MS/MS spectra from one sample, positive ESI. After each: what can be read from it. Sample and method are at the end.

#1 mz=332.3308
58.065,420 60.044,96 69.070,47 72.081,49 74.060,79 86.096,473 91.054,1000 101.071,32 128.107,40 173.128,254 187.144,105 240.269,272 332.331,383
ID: C23H42N+; most likely C23H42N as [M]+. No structure assigned. Estimated probability 0.95. It comes off at 4.2 min. Energy setting: 50.
Fragment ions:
58.065 C3H8N+
69.070 C5H9+
72.081 C4H10N+
86.096 C5H12N+
91.054 C7H7+
240.269 C16H34N+ (C7H8 lost)
332.331 C23H42N+ precursor
Structure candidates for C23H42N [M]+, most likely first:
0.23 benzyl-dodecyl-diethylazanium, CCCCCCCCCCCC[N+](CC)(CC)Cc1ccccc1
0.07 Benzyl-dimethyl-tetradecylammonium, CCCCCCCCCCCCCC[N+](C)(C)Cc1ccccc1
0.70 something else

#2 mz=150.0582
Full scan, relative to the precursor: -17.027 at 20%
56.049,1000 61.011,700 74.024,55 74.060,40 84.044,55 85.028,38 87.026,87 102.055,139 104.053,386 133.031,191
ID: C5H11NO2S, seen as [M+H]+. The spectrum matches Methionine, C(CC(N)C(=O)O)SC (MSI level 2). It comes off at 4.2 min. Energy setting: 50.
Fragment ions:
56.049 C3H6N+ (C2H6O2S lost)
61.011 C2H5S+ (C3H7NO2 lost)
74.024 C2H4NO2+ (C3H8S lost)
74.060 C3H8NO+ (C2H4OS lost)
84.044 C4H6NO+ (CH6OS lost)
85.028 C4H5O2+ (CH7NS lost)
87.026 C4H7S+ (CH5NO2 lost)
102.055 C4H8NO2+ (CH4S lost)
104.053 C4H10NS+ (CH2O2 lost)
133.031 C5H9O2S+ (NH3 lost)

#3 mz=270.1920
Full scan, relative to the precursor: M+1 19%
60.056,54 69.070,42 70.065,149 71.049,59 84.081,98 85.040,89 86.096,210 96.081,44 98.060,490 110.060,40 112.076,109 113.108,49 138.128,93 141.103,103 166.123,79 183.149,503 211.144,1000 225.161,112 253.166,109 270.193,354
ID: C12H24N5O2+; most likely C12H23N5O2 as [M+H]+. No structure assigned. Estimated probability 0.99. It comes off at 4.2 min. Energy setting: 50.
Fragment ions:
69.070 C5H9+
70.065 C4H8N+
71.049 C4H7O+
84.081 C5H10N+
85.040 C3H5N2O+
86.096 C5H12N+
96.081 C6H10N+
98.060 C5H8NO+
112.076 C6H10NO+
113.108 C6H13N2+
138.128 C9H16N+
141.103 C7H13N2O+
166.123 C10H16NO+
183.149 C10H19N2O+ (C2H5N3O lost)
211.144 C11H19N2O2+ (CH5N3 lost)
253.166 C12H21N4O2+ (NH3 lost)
270.193 C12H24N5O2+ precursor
Structure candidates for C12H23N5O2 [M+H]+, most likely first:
0.44 cyclo(L-Leu-Arg), CC(C)CC1NC(=O)C(CCCNC(=N)N)NC1=O
0.07 CCC(C)C1NC(=O)C(CCCNC(=N)N)NC1=O (in silico)
0.49 something else

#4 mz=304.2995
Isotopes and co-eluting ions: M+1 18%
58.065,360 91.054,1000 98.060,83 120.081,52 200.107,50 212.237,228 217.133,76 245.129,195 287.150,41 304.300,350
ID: Benzododecinium, CCCCCCCCCCCC[N+](C)(C)Cc1ccccc1 or a close isomer (C21H38N, [M]+). Estimated probability 0.98. It comes off at 4.2 min. Energy setting: 50.
Fragment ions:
58.065 C3H8N+
91.054 C7H7+
120.081 C8H10N+
212.237 C14H30N+ (C7H8 lost)
304.300 C21H38N+ precursor
Structure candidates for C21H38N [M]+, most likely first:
0.98 Benzododecinium, CCCCCCCCCCCC[N+](C)(C)Cc1ccccc1
0.02 something else

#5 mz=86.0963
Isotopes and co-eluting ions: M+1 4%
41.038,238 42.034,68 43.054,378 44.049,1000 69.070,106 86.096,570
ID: The ion is C5H12N+. May be an in-source fragment. Estimated probability 1.00. It comes off at 4.2 min. Energy setting: 50.
Fragment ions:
41.038 C3H5+ (C2H7N lost)
42.034 C2H4N+ (C3H8 lost)
43.054 C3H7+ (C2H5N lost)
44.049 C2H6N+ (C3H6 lost)
69.070 C5H9+ (NH3 lost)
86.096 C5H12N+ precursor

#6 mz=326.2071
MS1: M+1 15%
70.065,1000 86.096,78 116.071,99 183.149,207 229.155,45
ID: C16H28N3O4+; most likely C16H27N3O4 as [M+H]+. No structure assigned. Estimated probability 0.99. It comes off at 4.2 min. Energy setting: 50.
Fragment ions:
70.065 C4H8N+
86.096 C5H12N+
116.071 C5H10NO2+
183.149 C10H19N2O+
229.155 C11H21N2O3+ (C5H7NO lost)
Structure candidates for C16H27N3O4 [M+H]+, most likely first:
0.16 Pro-Ile-Pro, CCC(C)C(NC(=O)C1CCCN1)C(=O)N1CCCC1C(=O)O
0.08 Ile-Pro-Pro, CCC(C)C(N)C(=O)N1CCCC1C(=O)N1CCCC1C(=O)O
0.07 Pro-Leu-Pro, CC(C)CC(NC(=O)C1CCCN1)C(=O)N1CCCC1C(=O)O
0.69 something else

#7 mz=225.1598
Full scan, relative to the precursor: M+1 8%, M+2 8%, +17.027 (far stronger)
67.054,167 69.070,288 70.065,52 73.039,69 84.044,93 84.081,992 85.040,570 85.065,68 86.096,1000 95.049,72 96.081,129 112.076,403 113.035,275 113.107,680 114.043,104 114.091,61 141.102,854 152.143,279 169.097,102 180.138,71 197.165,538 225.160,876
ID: Tentative composition C12H21N2O2+. Estimated probability 0.80. It comes off at 4.2 min. Energy setting: 50.
Fragment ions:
67.054 C5H7+
69.070 C5H9+
70.065 C4H8N+
73.039 C2H5N2O+
84.044 C4H6NO+
84.081 C5H10N+
85.040 C3H5N2O+
85.065 C5H9O+
86.096 C5H12N+
95.049 C6H7O+
96.081 C6H10N+
112.076 C6H10NO+
113.035 C4H5N2O2+
113.107 C6H13N2+
114.091 C6H12NO+
141.102 C7H13N2O+ (C5H8O lost)
152.143 C10H18N+ (C2H3NO2 lost)
169.097 C8H13N2O2+ (C4H8 lost)
180.138 C11H18NO+ (CH3NO lost)
197.165 C11H21N2O+ (CO lost)
225.160 C12H21N2O2+ precursor

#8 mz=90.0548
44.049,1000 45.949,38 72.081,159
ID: The ion is C3H8NO2+. May be an in-source fragment. Estimated probability 1.00. It comes off at 4.2 min. Energy setting: 50.
Fragment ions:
44.049 C2H6N+ (CH2O2 lost)

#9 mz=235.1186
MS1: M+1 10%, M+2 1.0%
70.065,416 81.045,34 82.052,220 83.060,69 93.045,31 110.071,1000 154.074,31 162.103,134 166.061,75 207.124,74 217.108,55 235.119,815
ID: [M+H]+, C11H14N4O2, O=C1NC(Cc2cnc[nH]2)C(=O)N2CCCC12, Cyclo(his-pro) [level 2] Regioisomers cannot be ruled out by MS2. It comes off at 4.2 min. Energy setting: 50.
Fragment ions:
70.065 C4H8N+
81.045 C4H5N2+
83.060 C4H7N2+
93.045 C5H5N2+
110.071 C5H8N3+
162.103 C9H12N3+ (C2H3NO2 lost)
166.061 C7H8N3O2+ (C4H7N lost)
207.124 C10H15N4O+ (CO lost)
217.108 C11H13N4O+ (H2O lost)
235.119 C11H15N4O2+ precursor

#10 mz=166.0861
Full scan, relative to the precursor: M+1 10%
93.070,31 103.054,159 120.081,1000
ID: C9H11NO2, seen as [M+H]+. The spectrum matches Phenylalanine, NC(Cc1ccccc1)C(=O)O (MSI level 2). It comes off at 4.2 min. Energy setting: 50.
Fragment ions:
93.070 C7H9+ (C2H3NO2 lost)
103.054 C8H7+ (CH5NO2 lost)
120.081 C8H10N+ (CH2O2 lost)

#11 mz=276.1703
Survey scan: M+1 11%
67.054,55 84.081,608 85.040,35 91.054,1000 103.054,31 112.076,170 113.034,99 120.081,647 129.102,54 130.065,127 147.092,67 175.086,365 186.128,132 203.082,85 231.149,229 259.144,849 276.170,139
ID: C15H22N3O2+; most likely C15H21N3O2 as [M+H]+. No structure assigned. Estimated probability 0.97. It comes off at 4.2 min. Energy setting: 50.
Fragment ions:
67.054 C5H7+
84.081 C5H10N+
91.054 C7H7+
112.076 C6H10NO+
113.034 C4H5N2O2+
120.081 C8H10N+
129.102 C6H13N2O+
130.065 C9H8N+
147.092 C9H11N2+
175.086 C10H11N2O+
186.128 C13H16N+ (C2H6N2O2 lost)
203.082 C11H11N2O2+ (C4H11N lost)
231.149 C14H19N2O+ (CH3NO lost)
259.144 C15H19N2O2+ (NH3 lost)
276.170 C15H22N3O2+ precursor
Structure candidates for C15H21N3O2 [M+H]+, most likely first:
0.17 3-(4-aminobutyl)-6-benzylpiperazine-2,5-dione, NCCCCC1NC(=O)C(Cc2ccccc2)NC1=O
0.05 CC(C)(N)CC1NC(=O)C(Cc2ccccc2)NC1=O (in silico)
0.78 something else

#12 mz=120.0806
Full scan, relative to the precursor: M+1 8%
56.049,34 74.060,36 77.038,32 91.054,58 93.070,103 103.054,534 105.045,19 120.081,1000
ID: The ion is C8H10N+. May be an in-source fragment. Estimated probability 1.00. It comes off at 4.2 min. Energy setting: 50.
Fragment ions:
56.049 C3H6N+ (C5H4 lost)
77.038 C6H5+ (C2H5N lost)
91.054 C7H7+ (CH3N lost)
93.070 C7H9+ (HCN lost)
103.054 C8H7+ (NH3 lost)
120.081 C8H10N+ precursor

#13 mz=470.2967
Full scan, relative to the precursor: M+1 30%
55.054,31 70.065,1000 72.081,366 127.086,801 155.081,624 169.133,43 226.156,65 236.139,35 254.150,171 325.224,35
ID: C22H40N5O6+; most likely C22H39N5O6 as [M+H]+. No structure assigned. Estimated probability 0.99. It comes off at 4.2 min. Energy setting: 50.
Fragment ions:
70.065 C4H8N+
72.081 C4H10N+
127.086 C6H11N2O+
155.081 C7H11N2O2+
169.133 C9H17N2O+
254.150 C12H20N3O3+
Structure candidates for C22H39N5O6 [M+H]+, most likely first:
0.21 CC(C)C(NC(=O)C(NC(=O)C(NC(=O)C1CCCN1C(=O)CN)C(C)C)C(C)C)C(=O)O (in silico)
0.79 something else

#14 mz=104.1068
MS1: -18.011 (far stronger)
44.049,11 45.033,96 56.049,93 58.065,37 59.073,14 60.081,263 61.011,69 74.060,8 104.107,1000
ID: C5H14NO, [M]+: Choline or an isomer (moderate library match). C[N+](C)(C)CCO. It comes off at 4.2 min. Energy setting: 50.
Fragment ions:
44.049 C2H6N+ (C3H8O lost)
45.033 C2H5O+ (C3H9N lost)
58.065 C3H8N+ (C2H6O lost)
60.081 C3H10N+ (C2H4O lost)
104.107 C5H14NO+ precursor

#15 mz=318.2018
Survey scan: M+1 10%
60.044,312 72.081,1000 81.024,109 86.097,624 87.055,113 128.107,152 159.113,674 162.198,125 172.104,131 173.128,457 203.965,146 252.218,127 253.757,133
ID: C14H28N3O5+; most likely C14H27N3O5 as [M+H]+. No structure assigned. Estimated probability 0.96. It comes off at 4.2 min. Energy setting: 50.
Fragment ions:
60.044 C2H6NO+
72.081 C4H10N+
86.097 C5H12N+
87.055 C3H7N2O+
128.107 C7H14NO+
159.113 C7H15N2O2+
173.128 C8H17N2O2+
Structure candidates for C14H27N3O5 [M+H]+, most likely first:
0.12 Ser-Val-Leu, CC(C)CC(NC(=O)C(NC(=O)C(N)CO)C(C)C)C(=O)O
0.06 Ser-Leu-Val, CC(C)CC(NC(=O)C(N)CO)C(=O)NC(C(=O)O)C(C)C
0.04 Ser-Val-Ile, CCC(C)C(NC(=O)C(NC(=O)C(N)CO)C(C)C)C(=O)O
0.78 something else

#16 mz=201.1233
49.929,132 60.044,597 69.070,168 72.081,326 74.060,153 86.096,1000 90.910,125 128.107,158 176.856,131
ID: The ion is C9H17N2O3+. Estimated probability 0.99. It comes off at 4.2 min. Energy setting: 50.
Fragment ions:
60.044 C2H6NO+
69.070 C5H9+
72.081 C4H10N+
74.060 C3H8NO+
86.096 C5H12N+
128.107 C7H14NO+ (C2H3NO2 lost)
Structure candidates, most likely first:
0.23 CC(C)CC1N=C(O)C(CO)N=C1O as [M+H]+
0.11 Serylleucine, CC(C)CC(NC(=O)C(N)CO)C(=O)O as [M+H-H2O]+
0.05 Cyclo-(Ile-Ser), CCC(C)C1NC(=O)C(CO)NC1=O as [M+H]+
0.61 something else

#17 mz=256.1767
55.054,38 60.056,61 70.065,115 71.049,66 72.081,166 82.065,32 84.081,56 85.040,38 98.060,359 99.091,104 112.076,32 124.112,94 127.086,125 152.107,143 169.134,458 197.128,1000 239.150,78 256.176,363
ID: C11H22N5O2+; most likely C11H21N5O2 as [M+H]+. No structure assigned. Estimated probability 0.99. It comes off at 4.2 min. Energy setting: 50.
Fragment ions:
70.065 C4H8N+
71.049 C4H7O+
72.081 C4H10N+
84.081 C5H10N+
98.060 C5H8NO+
99.091 C5H11N2+
124.112 C8H14N+
127.086 C6H11N2O+
152.107 C9H14NO+
169.134 C9H17N2O+ (C2H5N3O lost)
197.128 C10H17N2O2+ (CH5N3 lost)
239.150 C11H19N4O2+ (NH3 lost)
256.176 C11H22N5O2+ precursor
Structure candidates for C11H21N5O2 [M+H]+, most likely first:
0.20 CC(C)C1NC(=O)C(CCCNC(=N)N)NC1=O (in silico)
0.80 something else

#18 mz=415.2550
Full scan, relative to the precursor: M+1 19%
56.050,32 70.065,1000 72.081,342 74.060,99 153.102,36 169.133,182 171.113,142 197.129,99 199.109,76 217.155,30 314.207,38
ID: C19H35N4O6+; most likely C19H34N4O6 as [M+H]+. No structure assigned. Estimated probability 1.00. It comes off at 4.2 min. Energy setting: 50.
Fragment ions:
70.065 C4H8N+
72.081 C4H10N+
74.060 C3H8NO+
169.133 C9H17N2O+
171.113 C8H15N2O2+
197.129 C10H17N2O2+
199.109 C9H15N2O3+
Structure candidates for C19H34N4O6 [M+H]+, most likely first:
0.21 CC(C)C(NC(=O)C(NC(=O)C1CCCN1C(=O)C(N)C(C)O)C(C)C)C(=O)O (in silico)
0.79 something else

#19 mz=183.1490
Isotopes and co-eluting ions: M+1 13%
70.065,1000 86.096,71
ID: The ion is C10H19N2O+. Estimated probability 1.00. It comes off at 4.2 min. Energy setting: 50.
Fragment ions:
70.065 C4H8N+
86.096 C5H12N+ (C5H7NO lost)

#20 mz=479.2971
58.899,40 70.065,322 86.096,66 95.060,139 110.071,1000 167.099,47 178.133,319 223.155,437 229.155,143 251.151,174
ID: The ion is C23H39N6O5+. Estimated probability 1.00. It comes off at 4.2 min. Energy setting: 50.
Fragment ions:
70.065 C4H8N+
86.096 C5H12N+
95.060 C5H7N2+
110.071 C5H8N3+
178.133 C10H16N3+
229.155 C11H21N2O3+
251.151 C12H19N4O2+

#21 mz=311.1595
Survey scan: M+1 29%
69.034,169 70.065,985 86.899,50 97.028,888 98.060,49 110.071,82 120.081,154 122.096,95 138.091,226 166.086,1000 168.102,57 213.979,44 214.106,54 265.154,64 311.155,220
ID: The ion is C15H23N2O5+. Estimated probability 0.97. It comes off at 4.2 min. Energy setting: 50.
Fragment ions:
69.034 C4H5O+
70.065 C4H8N+
97.028 C5H5O2+
98.060 C5H8NO+
120.081 C8H10N+
122.096 C8H12N+
138.091 C8H12NO+
166.086 C9H12NO2+
168.102 C9H14NO2+
214.106 C10H16NO4+ (C5H7NO lost)
265.154 C14H21N2O3+ (CH2O2 lost)

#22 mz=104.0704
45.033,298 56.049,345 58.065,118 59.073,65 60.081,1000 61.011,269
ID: C4H10NO2+; most likely C4H9NO2 as [M+H]+. No structure assigned. Estimated probability 0.96. It comes off at 4.2 min. Energy setting: 50.
Fragment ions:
45.033 C2H5O+ (C2H5NO lost)
56.049 C3H6N+ (CH4O2 lost)
58.065 C3H8N+ (CH2O2 lost)
60.081 C3H10N+ (CO2 lost)

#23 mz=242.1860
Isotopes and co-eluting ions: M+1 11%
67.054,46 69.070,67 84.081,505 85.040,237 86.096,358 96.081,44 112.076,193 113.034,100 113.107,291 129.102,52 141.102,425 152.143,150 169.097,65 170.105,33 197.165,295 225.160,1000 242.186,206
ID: The ion is C12H24N3O2+. Estimated probability 0.98. It comes off at 4.2 min. Energy setting: 50.
Fragment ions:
67.054 C5H7+
69.070 C5H9+
84.081 C5H10N+
85.040 C3H5N2O+
86.096 C5H12N+
96.081 C6H10N+
112.076 C6H10NO+
113.034 C4H5N2O2+
113.107 C6H13N2+
129.102 C6H13N2O+
141.102 C7H13N2O+
152.143 C10H18N+ (C2H6N2O2 lost)
169.097 C8H13N2O2+ (C4H11N lost)
197.165 C11H21N2O+ (CH3NO lost)
225.160 C12H21N2O2+ (NH3 lost)
242.186 C12H24N3O2+ precursor

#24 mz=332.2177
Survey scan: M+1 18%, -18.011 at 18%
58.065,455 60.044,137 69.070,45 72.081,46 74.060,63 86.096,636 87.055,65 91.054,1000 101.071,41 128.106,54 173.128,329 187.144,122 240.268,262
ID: C15H30N3O5+; most likely C15H29N3O5 as [M+H]+. No structure assigned. Estimated probability 0.99. It comes off at 4.3 min. Energy setting: 50.
Fragment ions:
58.065 C3H8N+
60.044 C2H6NO+
69.070 C5H9+
72.081 C4H10N+
74.060 C3H8NO+
86.096 C5H12N+
87.055 C3H7N2O+
91.054 C7H7+
101.071 C4H9N2O+
128.106 C7H14NO+
173.128 C8H17N2O2+
187.144 C9H19N2O2+

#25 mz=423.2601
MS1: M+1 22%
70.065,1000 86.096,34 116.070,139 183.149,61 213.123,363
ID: C21H35N4O5+; most likely C21H34N4O5 as [M+H]+. No structure assigned. Estimated probability 0.99. It comes off at 4.3 min. Energy setting: 50.
Fragment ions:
70.065 C4H8N+
116.070 C5H10NO2+
183.149 C10H19N2O+
213.123 C10H17N2O3+
Structure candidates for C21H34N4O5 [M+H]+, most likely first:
0.07 CC(C)CC(NC(=O)C1CCCN1)C(=O)N1CCCC1C(=O)N1CCCC1C(=O)O (in silico)
0.06 CCC(C)C(NC(=O)C1CCCN1)C(=O)N1CCCC1C(=O)N1CCCC1C(=O)O (in silico)
0.87 something else

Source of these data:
Species: Escherichia coli
Acquired on: Thermo Orbitrap Exploris 240
Dose: 4x MIC
Material: culture supernatant
Strain: clinical isolate
Time: 4 h
Project: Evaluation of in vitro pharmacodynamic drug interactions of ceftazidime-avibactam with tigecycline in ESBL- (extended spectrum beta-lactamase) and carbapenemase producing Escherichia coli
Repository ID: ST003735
